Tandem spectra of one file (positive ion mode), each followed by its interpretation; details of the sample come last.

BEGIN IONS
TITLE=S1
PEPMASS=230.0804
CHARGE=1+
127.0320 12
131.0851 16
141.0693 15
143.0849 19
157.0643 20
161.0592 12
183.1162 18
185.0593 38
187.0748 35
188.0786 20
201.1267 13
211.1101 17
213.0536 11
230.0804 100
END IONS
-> Composition C13H12NO3+; not identified further. Estimated probability 0.96. Retention 8.4 min.
Annotated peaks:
- 230.0804 = C13H12NO3+ precursor
- 213.0536 = C13H9O3+ loss of NH3
- 187.0748 = C12H11O2+ loss of HNCO
- 185.0593 = C12H9O2+ loss of CH3NO
- 161.0592 = C10H9O2+ loss of C3H3NO
- 157.0643 = C11H9O+ loss of C2H3NO2
- 143.0849 = C11H11+ loss of C2HNO3
- 141.0693 = C11H9+ loss of C2H3NO3
- 131.0851 = C10H11+ loss of C3HNO3

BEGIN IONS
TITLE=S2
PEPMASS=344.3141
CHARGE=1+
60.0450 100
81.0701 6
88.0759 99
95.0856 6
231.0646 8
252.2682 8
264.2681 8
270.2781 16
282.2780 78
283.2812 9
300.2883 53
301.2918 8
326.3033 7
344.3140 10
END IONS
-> Likely formula C20H41NO3 ([M+H]+, ion C20H42NO3+). Estimated probability 0.70. Retention 8.5 min.
Candidates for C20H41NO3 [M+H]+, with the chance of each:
- 0.39 4-(hydroxymethyl)-2-methyl-6-tetradecyl-1,3-oxazinan-5-ol, CCCCCCCCCCCCCCC1OC(C)NC(CO)C1O
- 0.61 other
Annotated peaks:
- 344.3140 = C20H42NO3+ precursor
- 300.2883 = C18H38NO2+ loss of C2H4O
- 282.2780 = C18H36NO+ loss of C2H6O2
- 270.2781 = C17H36NO+ loss of C3H6O2
- 264.2681 = C18H34N+ loss of C2H8O3
- 252.2682 = C17H34N+ loss of C3H8O3
- 95.0856 = C7H11+
- 88.0759 = C4H10NO+
- 81.0701 = C6H9+
- 60.0450 = C2H6NO+

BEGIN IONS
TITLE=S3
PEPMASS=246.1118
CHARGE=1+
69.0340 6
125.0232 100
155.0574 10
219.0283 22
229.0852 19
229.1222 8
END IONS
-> Composition C14H16NO3+; not identified further. Likely class: Kavalactones. Estimated probability 0.99. Retention 8.2 min.
Annotated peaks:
- 229.0852 = C14H13O3+ loss of NH3
- 155.0574 = C7H9NO3+•
- 125.0232 = C6H5O3+ loss of C8H11N
- 69.0340 = C4H5O+ loss of C10H11NO2

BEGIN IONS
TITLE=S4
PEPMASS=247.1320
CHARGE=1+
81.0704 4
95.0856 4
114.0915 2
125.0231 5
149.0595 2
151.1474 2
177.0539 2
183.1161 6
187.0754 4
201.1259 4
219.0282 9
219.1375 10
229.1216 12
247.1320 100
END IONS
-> Composition C15H19O3+; not identified further. Estimated probability 0.99. Retention 8.3 min.
Annotated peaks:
- 247.1320 = C15H19O3+ precursor
- 229.1216 = C15H17O2+ loss of H2O
- 219.1375 = C14H19O2+ loss of CO
- 187.0754 = C12H11O2+ loss of C3H8O
- 183.1161 = C14H15+ loss of CH2O2 + H2O
- 177.0539 = C10H9O3+ loss of C5H10
- 149.0595 = C9H9O2+ loss of C6H10O
- 125.0231 = C6H5O3+ loss of C9H14
- 95.0856 = C7H11+ loss of C8H8O3
- 81.0704 = C6H9+ loss of C9H10O3

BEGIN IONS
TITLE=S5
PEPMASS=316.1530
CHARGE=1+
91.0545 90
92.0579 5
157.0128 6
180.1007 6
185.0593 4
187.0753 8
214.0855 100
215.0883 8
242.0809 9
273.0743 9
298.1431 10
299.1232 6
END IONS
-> Likely formula C18H21NO4 ([M+H]+, ion C18H22NO4+). Estimated probability 0.71. Retention 8.4 min.
Annotated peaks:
- 298.1431 = C18H20NO3+ loss of H2O
- 242.0809 = C14H12NO3+ loss of C4H10O
- 214.0855 = C13H12NO2+ loss of C5H10O2
- 187.0753 = C12H11O2+ loss of C6H11NO2
- 185.0593 = C12H9O2+ loss of C6H13NO2
- 91.0545 = C7H7+

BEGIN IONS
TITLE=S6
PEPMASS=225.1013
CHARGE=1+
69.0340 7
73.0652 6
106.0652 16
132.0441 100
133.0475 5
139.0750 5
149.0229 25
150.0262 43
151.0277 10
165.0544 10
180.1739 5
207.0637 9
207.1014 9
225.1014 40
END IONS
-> Composition C14H13N2O+; not identified further. Estimated probability 0.99. Retention 8.4 min.
Annotated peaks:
- 225.1014 = C14H13N2O+ precursor
- 132.0441 = C8H6NO+ loss of C6H7N
- 106.0652 = C7H8N+ loss of C7H5NO
- 69.0340 = C4H5O+ loss of C10H8N2

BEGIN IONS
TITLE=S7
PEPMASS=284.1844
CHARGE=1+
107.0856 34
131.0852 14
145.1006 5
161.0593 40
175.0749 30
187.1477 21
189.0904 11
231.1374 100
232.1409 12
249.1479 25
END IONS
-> Likely formula C15H22O4 ([M+NH4]+, ion C15H26NO4+). Estimated probability 0.98. Retention 8.4 min.
Annotated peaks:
- 249.1479 = C15H21O3+ loss of H2O + NH3
- 231.1374 = C15H19O2+ loss of 2 H2O + NH3
- 189.0904 = C12H13O2+ loss of C3H13NO2
- 187.1477 = C14H19+ loss of CH7NO4
- 145.1006 = C11H13+ loss of C4H13NO4
- 131.0852 = C10H11+ loss of C5H15NO4
- 107.0856 = C8H11+ loss of C7H15NO4

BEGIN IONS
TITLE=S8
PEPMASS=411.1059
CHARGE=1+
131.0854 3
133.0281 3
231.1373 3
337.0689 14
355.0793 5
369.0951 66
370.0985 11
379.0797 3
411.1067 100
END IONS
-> Likely formula C22H18O8 ([M+H]+, ion C22H19O8+). Likely class: Coumarins and derivatives. Estimated probability 0.96. Retention 8.3 min.
Candidates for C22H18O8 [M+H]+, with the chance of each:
- 0.17 Orlandin, COc1cc(=O)oc2c(-c3c(O)cc(C)c4c(OC)cc(=O)oc34)c(O)cc(C)c12
- 0.09 COc1cc(C)c2c(O)cc(=O)oc2c1-c1c(OC)cc(C)c2c(O)cc(=O)oc12
- 0.04 COc1cc(C)c2c(OC)cc(=O)oc2c1-c1c(O)cc(C)c2c(O)cc(=O)oc12 (in silico)
- 0.70 other
Annotated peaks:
- 411.1067 = C22H19O8+ precursor
- 379.0797 = C21H15O7+ loss of CH4O
- 369.0951 = C20H17O7+ loss of C2H2O
- 355.0793 = C19H15O7+ loss of C3H4O
- 337.0689 = C19H13O6+ loss of C3H6O2
- 133.0281 = C8H5O2+
- 131.0854 = C10H11+

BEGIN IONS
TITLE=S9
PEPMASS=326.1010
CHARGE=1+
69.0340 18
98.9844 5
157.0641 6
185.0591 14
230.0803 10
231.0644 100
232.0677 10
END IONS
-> Ion formula probably C18H16NO5+. Estimated probability 0.66. Retention 8.5 min.
Candidates, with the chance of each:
- 0.12 Pestalamide A, CC(CC(=O)NC(=O)c1coc(Cc2ccccc2)cc1=O)C(=O)O as [M+H-H2O]+
- 0.07 O=C1CCC(O)=C1NC(=O)c1coc(Cc2ccccc2)cc1=O as [M+H]+ (in silico)
- 0.81 other
Annotated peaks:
- 231.0644 = C13H11O4+ loss of C5H5NO
- 230.0803 = C13H12NO3+ loss of C5H4O2
- 185.0591 = C12H9O2+ loss of C6H7NO3
- 157.0641 = C11H9O+ loss of C7H7NO4
- 69.0340 = C4H5O+

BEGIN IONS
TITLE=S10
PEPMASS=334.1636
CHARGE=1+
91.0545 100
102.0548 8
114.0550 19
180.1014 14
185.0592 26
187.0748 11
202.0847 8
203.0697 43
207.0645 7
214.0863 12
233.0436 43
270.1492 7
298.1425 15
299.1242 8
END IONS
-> Composition C18H24NO5+; not identified further. Estimated probability 0.97. Retention 8.4 min.
Annotated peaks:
- 298.1425 = C18H20NO3+ loss of 2 H2O
- 270.1492 = C17H20NO2+ loss of CH2O2 + H2O
- 233.0436 = C12H9O5+ loss of C6H15N
- 214.0863 = C13H12NO2+ loss of C5H12O3
- 207.0645 = C11H11O4+ loss of C7H13NO
- 203.0697 = C12H11O3+ loss of C6H13NO2
- 187.0748 = C12H11O2+ loss of C6H13NO3
- 185.0592 = C12H9O2+ loss of C6H15NO3
- 180.1014 = C10H14NO2+ loss of C8H10O3
- 114.0550 = C5H8NO2+
- 102.0548 = C4H8NO2+
- 91.0545 = C7H7+

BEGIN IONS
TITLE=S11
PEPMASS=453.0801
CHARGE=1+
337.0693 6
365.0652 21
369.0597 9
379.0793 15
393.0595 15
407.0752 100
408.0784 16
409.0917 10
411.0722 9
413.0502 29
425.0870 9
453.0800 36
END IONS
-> Composition C23H17O10+; not identified further. Estimated probability 0.99. Retention 8.4 min.
Annotated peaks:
- 453.0800 = C23H17O10+ precursor
- 425.0870 = C22H17O9+ loss of CO
- 413.0502 = C20H13O10+ loss of C3H4
- 411.0722 = C21H15O9+ loss of C2H2O
- 409.0917 = C22H17O8+ loss of CO2
- 407.0752 = C22H15O8+ loss of CH2O2
- 393.0595 = C21H13O8+ loss of C2H4O2
- 379.0793 = C21H15O7+ loss of C2H2O3
- 369.0597 = C19H13O8+ loss of C4H4O2
- 365.0652 = C20H13O7+ loss of C3H4O3
- 337.0693 = C19H13O6+ loss of C4H4O4

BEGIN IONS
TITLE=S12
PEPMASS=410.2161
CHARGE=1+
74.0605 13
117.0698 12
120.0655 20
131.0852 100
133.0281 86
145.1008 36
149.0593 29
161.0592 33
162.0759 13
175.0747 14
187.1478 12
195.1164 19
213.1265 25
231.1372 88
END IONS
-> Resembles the [M+H]+ spectrum of Berkedrimane B (CC(=O)NC(C(=O)OC1CCC(C)(C)C2CC=C3C(=O)OCC3(O)C12C)C(C)C, m/z 408.2381); the precursor differs by +O -CH2. Ion C21H32NO7+, neutral C21H31NO7. Treat the relationship as a lead only. Retention 8.2 min.
Annotated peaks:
- 231.1372 = C15H19O2+ loss of C6H13NO5
- 213.1265 = C15H17O+ loss of C6H15NO6
- 195.1164 = C15H15+
- 187.1478 = C14H19+
- 175.0747 = C11H11O2+
- 162.0759 = C6H12NO4+
- 161.0592 = C10H9O2+
- 149.0593 = C9H9O2+
- 145.1008 = C11H13+
- 133.0281 = C8H5O2+
- 131.0852 = C10H11+
- 120.0655 = C4H10NO3+
- 117.0698 = C9H9+
- 74.0605 = C3H8NO+

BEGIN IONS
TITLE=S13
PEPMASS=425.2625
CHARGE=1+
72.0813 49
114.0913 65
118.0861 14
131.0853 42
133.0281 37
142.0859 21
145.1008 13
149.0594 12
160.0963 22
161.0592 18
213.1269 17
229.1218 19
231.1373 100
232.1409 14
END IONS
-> [M+NH4]+ of C22H33NO6. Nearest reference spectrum Berkedrimane B, CC(=O)NC(C(=O)OC1CCC(C)(C)C2CC=C3C(=O)OCC3(O)C12C)C(C)C; the fit is partial, so an isomer is as likely. (Naphthofurans). Retention 8.3 min.
Annotated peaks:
- 231.1373 = C15H19O2+ loss of C7H18N2O4
- 213.1269 = C15H17O+
- 161.0592 = C10H9O2+
- 160.0963 = C7H14NO3+
- 149.0594 = C9H9O2+
- 145.1008 = C11H13+
- 142.0859 = C7H12NO2+
- 133.0281 = C8H5O2+
- 131.0853 = C10H11+
- 118.0861 = C5H12NO2+
- 114.0913 = C6H12NO+
- 72.0813 = C4H10N+

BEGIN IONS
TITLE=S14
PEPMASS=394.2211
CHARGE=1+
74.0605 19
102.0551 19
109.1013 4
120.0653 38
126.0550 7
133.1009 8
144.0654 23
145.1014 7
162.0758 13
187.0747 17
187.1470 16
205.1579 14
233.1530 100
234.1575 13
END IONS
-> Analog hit: Purpuride | CC(=O)NC(C(=O)OC1CCC(C)(C)C2CCC3=C(COC3=O)C12C)C(C)C | [M+H]+ | delta +1.9793 | +O -CH2. Likely C21H31NO6, observed as [M+H]+. Treat the relationship as a lead only. Retention 8.4 min.
Annotated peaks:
- 233.1530 = C15H21O2+ loss of C6H11NO4
- 205.1579 = C14H21O+ loss of C7H11NO5
- 162.0758 = C6H12NO4+
- 145.1014 = C11H13+
- 144.0654 = C6H10NO3+
- 133.1009 = C10H13+
- 120.0653 = C4H10NO3+
- 109.1013 = C8H13+
- 74.0605 = C3H8NO+

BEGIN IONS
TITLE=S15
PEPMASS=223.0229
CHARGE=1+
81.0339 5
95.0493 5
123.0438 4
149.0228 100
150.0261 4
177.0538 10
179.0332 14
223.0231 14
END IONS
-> Composition C10H7O6+; not identified further. Estimated probability 0.98. Retention 8.1 min.
Annotated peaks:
- 223.0231 = C10H7O6+ precursor
- 179.0332 = C9H7O4+ loss of CO2
- 149.0228 = C8H5O3+ loss of C2H2O3
- 123.0438 = C7H7O2+ loss of C3O4

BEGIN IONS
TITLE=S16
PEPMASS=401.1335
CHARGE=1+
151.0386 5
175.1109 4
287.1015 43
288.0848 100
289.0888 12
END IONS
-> Unknown. Retention 8.5 min.

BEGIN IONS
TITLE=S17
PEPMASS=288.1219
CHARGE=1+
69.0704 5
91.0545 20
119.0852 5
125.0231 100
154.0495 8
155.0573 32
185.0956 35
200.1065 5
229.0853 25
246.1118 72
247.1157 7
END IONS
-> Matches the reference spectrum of Pyrophen. Formula C16H17NO4, ion [M+H]+, structure COc1cc(C(Cc2ccccc2)NC(C)=O)oc(=O)c1. Belongs to Phenylpropanoids and polyketides / Kavalactones. Retention 8.2 min.
Annotated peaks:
- 246.1118 = C14H16NO3+ loss of C2H2O
- 229.0853 = C14H13O3+ (*C(Cc1ccccc1)c1cc(OC)cc(=O)o1)
- 200.1065 = C13H14NO+ loss of C3H4O3
- 185.0956 = C13H13O+ loss of C3H5NO3
- 155.0573 = C7H9NO3+•
- 154.0495 = C7H8NO3+ loss of C9H10O
- 125.0231 = C6H5O3+ (*c1cc(OC)cc(=O)o1)
- 91.0545 = C7H7+ benzyl/tropylium

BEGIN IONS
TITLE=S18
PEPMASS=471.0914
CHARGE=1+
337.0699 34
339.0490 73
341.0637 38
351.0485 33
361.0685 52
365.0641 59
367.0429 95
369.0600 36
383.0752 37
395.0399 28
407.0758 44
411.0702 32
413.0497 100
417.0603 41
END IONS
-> Likely formula C23H18O11 ([M+H]+, ion C23H19O11+). Estimated probability 0.98. Retention 8.2 min.
Annotated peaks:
- 417.0603 = C23H13O8+ loss of 3 H2O
- 413.0497 = C20H13O10+ loss of C3H6O
- 411.0702 = C21H15O9+ loss of C2H4O2
- 407.0758 = C22H15O8+ loss of CH2O2 + H2O
- 395.0399 = C20H11O9+ loss of C3H8O2
- 383.0752 = C20H15O8+ loss of C3H4O3
- 369.0600 = C19H13O8+ loss of C4H6O3
- 367.0429 = C19H11O8+ loss of C4H8O3
- 365.0641 = C20H13O7+ loss of C3H6O4
- 351.0485 = C19H11O7+ loss of C4H8O4
- 341.0637 = C18H13O7+ loss of C5H6O4
- 339.0490 = C18H11O7+ loss of C5H8O4
- 337.0699 = C19H13O6+ loss of C4H6O5

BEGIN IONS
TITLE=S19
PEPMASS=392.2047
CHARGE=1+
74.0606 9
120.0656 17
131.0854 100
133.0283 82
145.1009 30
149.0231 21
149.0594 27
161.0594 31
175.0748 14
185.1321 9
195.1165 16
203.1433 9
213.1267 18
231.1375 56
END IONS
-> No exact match. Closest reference: Berkedrimane B, CC(=O)NC(C(=O)OC1CCC(C)(C)C2CC=C3C(=O)OCC3(O)C12C)C(C)C ([M+H-H2O]+ 390.2275), shifted by +1.9793 (+O -CH2). That gives C21H30NO6+. The formula is firmer than the structure. Retention 8.2 min.
Annotated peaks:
- 231.1375 = C15H19O2+ loss of C6H11NO4
- 213.1267 = C15H17O+ loss of C6H13NO5
- 203.1433 = C14H19O+ loss of C7H11NO5
- 195.1165 = C15H15+ loss of C6H15NO6
- 185.1321 = C14H17+
- 175.0748 = C11H11O2+
- 161.0594 = C10H9O2+
- 149.0594 = C9H9O2+
- 149.0231 = C8H5O3+
- 145.1009 = C11H13+
- 133.0283 = C8H5O2+
- 131.0854 = C10H11+
- 120.0656 = C4H10NO3+
- 74.0606 = C3H8NO+

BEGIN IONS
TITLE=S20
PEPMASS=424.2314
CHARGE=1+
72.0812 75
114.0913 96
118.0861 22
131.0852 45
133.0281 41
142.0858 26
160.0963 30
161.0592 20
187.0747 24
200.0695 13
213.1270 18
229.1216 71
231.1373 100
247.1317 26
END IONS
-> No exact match. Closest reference: Berkedrimane B, CC(=O)NC(C(=O)OC1CCC(C)(C)C2CC=C3C(=O)OCC3(O)C12C)C(C)C ([M+H-H2O]+ 390.2275), shifted by +34.0055 (+H2O2). Ion formula C22H34NO7+. Treat the relationship as a lead only. Retention 8.3 min.
Annotated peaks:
- 247.1317 = C15H19O3+ loss of C7H15NO4
- 231.1373 = C15H19O2+ loss of C7H15NO5
- 229.1216 = C15H17O2+ loss of C7H17NO5
- 213.1270 = C15H17O+
- 161.0592 = C10H9O2+
- 160.0963 = C7H14NO3+
- 142.0858 = C7H12NO2+
- 133.0281 = C8H5O2+
- 131.0852 = C10H11+
- 118.0861 = C5H12NO2+
- 114.0913 = C6H12NO+
- 72.0812 = C4H10N+

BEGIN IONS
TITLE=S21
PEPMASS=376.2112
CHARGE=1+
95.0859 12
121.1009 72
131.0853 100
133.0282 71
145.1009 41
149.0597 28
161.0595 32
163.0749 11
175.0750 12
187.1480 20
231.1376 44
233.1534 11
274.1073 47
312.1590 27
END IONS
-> Composition C21H30NO5+; not identified further. Estimated probability 0.96. Retention 8.5 min.
Annotated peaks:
- 312.1590 = C19H22NO3+ loss of C2H8O2
- 274.1073 = C15H16NO4+ loss of C6H14O
- 233.1534 = C15H21O2+ loss of C6H9NO3
- 231.1376 = C15H19O2+ loss of C6H11NO3
- 187.1480 = C14H19+ loss of C7H11NO5
- 175.0750 = C11H11O2+
- 163.0749 = C10H11O2+
- 161.0595 = C10H9O2+
- 149.0597 = C9H9O2+
- 145.1009 = C11H13+
- 133.0282 = C8H5O2+
- 131.0853 = C10H11+
- 121.1009 = C9H13+
- 95.0859 = C7H11+

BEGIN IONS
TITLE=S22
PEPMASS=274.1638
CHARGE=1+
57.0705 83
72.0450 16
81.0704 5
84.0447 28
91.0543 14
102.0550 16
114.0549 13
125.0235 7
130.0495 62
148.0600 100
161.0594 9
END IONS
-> Likely formula C13H23NO5 ([M+H]+, ion C13H24NO5+). Likely class: Carboxylic acids and derivatives. Estimated probability 0.99. Retention 8.2 min.
Candidates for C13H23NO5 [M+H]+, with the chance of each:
- 0.10 Glu-C8:0, CCCCCCCC(=O)NC(CCC(=O)O)C(=O)O
- 0.90 other
Annotated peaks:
- 161.0594 = C10H9O2+ loss of C3H15NO3
- 148.0600 = C5H10NO4+ loss of C8H14O
- 130.0495 = C5H8NO3+ loss of C8H16O2
- 125.0235 = C6H5O3+ loss of C7H19NO2
- 114.0549 = C5H8NO2+ loss of C8H16O3
- 102.0550 = C4H8NO2+ loss of C9H16O3
- 91.0543 = C7H7+ loss of C6H17NO5
- 84.0447 = C4H6NO+ loss of C9H18O4
- 81.0704 = C6H9+ loss of C7H15NO5
- 72.0450 = C3H6NO+
- 57.0705 = C4H9+

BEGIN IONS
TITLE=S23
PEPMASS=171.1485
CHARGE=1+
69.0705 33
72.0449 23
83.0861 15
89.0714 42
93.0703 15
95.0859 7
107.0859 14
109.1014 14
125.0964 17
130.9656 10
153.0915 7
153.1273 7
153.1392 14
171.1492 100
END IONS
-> Likely formula C9H18N2O ([M+H]+, ion C9H19N2O+). Estimated probability 0.94. Retention 8.2 min.
Candidates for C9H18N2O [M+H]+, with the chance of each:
- 0.11 3-Cyclohexyl-1,1-dimethylurea, CN(C)C(=O)NC1CCCCC1
- 0.05 [(E)-hex-2-enyl] N,N-dimethylcarbamimidate, CCCC=CCOC(=N)N(C)C
- 0.05 O=NN1CCCCCCCCC1 (in silico)
- 0.79 other
Annotated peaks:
- 171.1492 = C9H19N2O+ precursor
- 153.1392 = C9H17N2+ loss of H2O
- 125.0964 = C8H13O+ loss of CH6N2
- 109.1014 = C8H13+ loss of CH6N2O
- 107.0859 = C8H11+ loss of CH8N2O
- 95.0859 = C7H11+ loss of C2H8N2O
- 93.0703 = C7H9+ loss of C2H10N2O
- 89.0714 = C3H9N2O+ loss of C6H10
- 83.0861 = C6H11+ loss of C3H8N2O
- 72.0449 = C3H6NO+ loss of C6H13N
- 69.0705 = C5H9+ loss of C4H10N2O

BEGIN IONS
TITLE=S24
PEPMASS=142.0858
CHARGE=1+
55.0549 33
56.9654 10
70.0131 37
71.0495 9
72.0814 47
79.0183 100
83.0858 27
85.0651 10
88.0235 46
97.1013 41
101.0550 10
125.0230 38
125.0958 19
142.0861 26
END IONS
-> Composition C7H12NO2+; not identified further. May be an in-source fragment. Estimated probability 0.98. Retention 8.4 min.
Annotated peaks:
- 142.0861 = C7H12NO2+ precursor
- 85.0651 = C5H9O+ loss of C2H3NO
- 83.0858 = C6H11+ loss of CHNO2
- 79.0183 = C5H3O+ loss of C2H9NO
- 72.0814 = C4H10N+ loss of C3H2O2
- 71.0495 = C4H7O+ loss of C3H5NO
- 55.0549 = C4H7+ loss of C3H5NO2

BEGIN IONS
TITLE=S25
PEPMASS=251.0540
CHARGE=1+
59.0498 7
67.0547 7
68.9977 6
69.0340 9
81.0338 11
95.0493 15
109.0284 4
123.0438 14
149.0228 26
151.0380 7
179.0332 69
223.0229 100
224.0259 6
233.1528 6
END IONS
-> Likely formula C12H10O6 ([M+H]+, ion C12H11O6+). Likely class: Benzopyrans. Estimated probability 0.99. Retention 8.1 min.
Annotated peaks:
- 223.0229 = C10H7O6+ loss of C2H4
- 179.0332 = C9H7O4+ loss of C3H4O2
- 151.0380 = C8H7O3+ loss of C4H4O3
- 149.0228 = C8H5O3+ loss of C4H6O3
- 123.0438 = C7H7O2+ loss of C5H4O4
- 109.0284 = C6H5O2+ loss of C6H6O4
- 95.0493 = C6H7O+ loss of C6H4O5
- 81.0338 = C5H5O+ loss of C7H6O5
- 69.0340 = C4H5O+ loss of C8H6O5
- 68.9977 = C3HO2+ loss of C9H10O4
- 67.0547 = C5H7+ loss of C7H4O6

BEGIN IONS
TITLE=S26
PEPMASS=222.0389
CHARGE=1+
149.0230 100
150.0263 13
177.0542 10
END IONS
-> Composition C10H8NO5+; not identified further. This ion alone may not settle the call. Estimated probability 0.94. Retention 8.4 min.
Annotated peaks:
- 149.0230 = C8H5O3+ loss of C2H3NO2

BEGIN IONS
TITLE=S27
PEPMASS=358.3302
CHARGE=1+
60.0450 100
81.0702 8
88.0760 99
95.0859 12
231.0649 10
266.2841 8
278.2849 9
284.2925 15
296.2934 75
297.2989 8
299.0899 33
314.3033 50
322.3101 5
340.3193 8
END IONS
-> Composition C21H44NO3+; not identified further. Estimated probability 0.99. Retention 8.4 min.
Annotated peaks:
- 340.3193 = C21H42NO2+ loss of H2O
- 322.3101 = C21H40NO+ loss of 2 H2O
- 296.2934 = C19H38NO+ loss of C2H6O2
- 278.2849 = C19H36N+ loss of C2H8O3
- 266.2841 = C18H36N+ loss of C3H8O3
- 95.0859 = C7H11+
- 88.0760 = C4H10NO+
- 81.0702 = C6H9+
- 60.0450 = C2H6NO+

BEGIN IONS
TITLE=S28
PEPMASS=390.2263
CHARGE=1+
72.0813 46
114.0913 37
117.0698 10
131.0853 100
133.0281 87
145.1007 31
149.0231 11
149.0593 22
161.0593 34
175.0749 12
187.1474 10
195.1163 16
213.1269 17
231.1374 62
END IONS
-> Composition C22H32NO5+; not identified further. Likely class: Naphthofurans. Estimated probability 1.00. Retention 8.4 min.
Annotated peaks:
- 231.1374 = C15H19O2+ loss of C7H13NO3
- 213.1269 = C15H17O+ loss of C7H15NO4
- 195.1163 = C15H15+ loss of C7H17NO5
- 187.1474 = C14H19+
- 175.0749 = C11H11O2+
- 161.0593 = C10H9O2+
- 149.0593 = C9H9O2+
- 149.0231 = C8H5O3+
- 145.1007 = C11H13+
- 133.0281 = C8H5O2+
- 131.0853 = C10H11+
- 117.0698 = C9H9+
- 114.0913 = C6H12NO+
- 72.0813 = C4H10N+

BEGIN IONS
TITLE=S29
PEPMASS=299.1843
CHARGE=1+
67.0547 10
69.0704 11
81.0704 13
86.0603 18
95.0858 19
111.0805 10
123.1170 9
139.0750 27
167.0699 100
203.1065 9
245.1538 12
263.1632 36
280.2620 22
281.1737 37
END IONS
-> Likely formula C16H26O5 ([M+H]+, ion C16H27O5+). Estimated probability 0.84. Retention 8.1 min.
Annotated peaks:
- 281.1737 = C16H25O4+ loss of H2O
- 263.1632 = C16H23O3+ loss of 2 H2O
- 245.1538 = C16H21O2+ loss of 3 H2O
- 203.1065 = C13H15O2+ loss of C3H12O3
- 167.0699 = C9H11O3+ loss of C7H16O2
- 139.0750 = C8H11O2+ loss of C8H16O3
- 123.1170 = C9H15+ loss of C7H12O5
- 111.0805 = C7H11O+ loss of C9H16O4
- 95.0858 = C7H11+
- 81.0704 = C6H9+
- 69.0704 = C5H9+
- 67.0547 = C5H7+

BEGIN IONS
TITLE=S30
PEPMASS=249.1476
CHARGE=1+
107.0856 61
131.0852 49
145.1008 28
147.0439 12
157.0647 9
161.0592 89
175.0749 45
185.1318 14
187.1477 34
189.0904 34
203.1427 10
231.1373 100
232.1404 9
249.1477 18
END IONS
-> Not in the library, but it fragments like 9a-hydroxy-3,4a,5-trimethyl-5,6,7,8,8a,9-hexahydro-4H-benzo[f][1]benzofuran-2-one (CC1=C2CC3(C)C(C)CCCC3CC2(O)OC1=O) offset by -2.0157 = -H2. Formula C15H20O3, [M+H]+. The scaffold is a hypothesis. Retention 8.5 min.
Annotated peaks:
- 249.1477 = C15H21O3+ precursor
- 231.1373 = C15H19O2+ loss of H2O
- 203.1427 = C14H19O+ loss of CH2O2
- 189.0904 = C12H13O2+ loss of C3H8O
- 187.1477 = C14H19+ loss of CH2O3
- 185.1318 = C14H17+ loss of CH2O2 + H2O
- 175.0749 = C11H11O2+ loss of C4H10O
- 161.0592 = C10H9O2+ loss of C5H12O
- 147.0439 = C9H7O2+ loss of C6H14O
- 145.1008 = C11H13+ loss of C4H8O3
- 131.0852 = C10H11+ loss of C5H10O3
- 107.0856 = C8H11+ loss of C7H10O3

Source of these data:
Organisms in the study include: Bacteria, Fungi
Acquired on: Q Exactive Plus
Study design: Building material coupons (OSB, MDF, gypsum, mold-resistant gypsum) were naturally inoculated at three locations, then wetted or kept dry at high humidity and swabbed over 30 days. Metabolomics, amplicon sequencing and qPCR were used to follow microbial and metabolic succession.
Run details: material: building material coupon swab; setting: high humidity chamber (94% relative humidity)
Data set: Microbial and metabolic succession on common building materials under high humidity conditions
Keywords: metabolomics, built environment
